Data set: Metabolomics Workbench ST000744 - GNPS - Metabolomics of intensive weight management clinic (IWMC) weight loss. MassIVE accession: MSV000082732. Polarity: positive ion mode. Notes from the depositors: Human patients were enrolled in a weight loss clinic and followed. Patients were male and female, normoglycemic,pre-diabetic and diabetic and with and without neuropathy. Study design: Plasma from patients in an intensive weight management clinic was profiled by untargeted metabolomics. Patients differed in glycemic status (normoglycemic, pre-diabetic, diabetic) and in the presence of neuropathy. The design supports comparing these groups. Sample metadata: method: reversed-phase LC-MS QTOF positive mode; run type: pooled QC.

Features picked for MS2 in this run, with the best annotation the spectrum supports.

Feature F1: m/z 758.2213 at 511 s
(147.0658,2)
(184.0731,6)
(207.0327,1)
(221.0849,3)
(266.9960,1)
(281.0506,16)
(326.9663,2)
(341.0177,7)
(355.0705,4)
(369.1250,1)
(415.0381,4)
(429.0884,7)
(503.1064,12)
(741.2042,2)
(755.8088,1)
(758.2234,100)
Unassigned.

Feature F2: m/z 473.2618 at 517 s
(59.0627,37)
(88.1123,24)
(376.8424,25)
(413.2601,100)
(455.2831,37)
No annotation.

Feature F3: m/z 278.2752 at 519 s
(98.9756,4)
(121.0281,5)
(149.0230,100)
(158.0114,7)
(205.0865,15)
Unknown.

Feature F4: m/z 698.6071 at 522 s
(161.1315,3)
(295.2252,3)
(367.3378,2)
(369.3513,100) = C27H45+
(370.3568,6)
(371.3603,4)
(563.4801,3)
(645.5610,5) = C45H73O2+ (2 H2O + NH3 lost)
(663.5720,11) = C45H75O3+ (H2O + NH3 lost)
(681.5724,3)
(698.6078,50) = C45H80NO4+ precursor
C45H80NO4+; most likely C45H76O4 as [M+NH4]+. No structure assigned. Likely class: Steroids and steroid derivatives. (p = 0.97)

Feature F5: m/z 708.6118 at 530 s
(59.0628,37)
(263.2382,4)
(264.2671,3)
(409.3310,28) = C25H45O4+
(411.3463,100) = C25H47O4+
(435.3480,19) = C27H47O4+
(437.3604,14) = C27H49O4+
(439.3774,3)
(463.3783,37) = C29H51O4+
(465.3956,6) = C29H53O4+
(491.4081,70) = C31H55O4+
(493.4221,3)
(519.4396,57) = C33H59O4+
(521.4589,12)
(547.4709,33) = C35H63O4+
(575.5045,26) = C37H67O4+
(603.5351,5) = C39H71O4+
(632.6339,15)
(650.6483,5)
(691.5866,6) = C43H79O6+ (NH3 lost)
(706.4382,3)
(708.6135,30) = C43H82NO6+ precursor
[M+NH4]+ of TG 40:2, C43H78O6 (rule-based lipid annotation). Sum composition; the individual chains are not resolved.
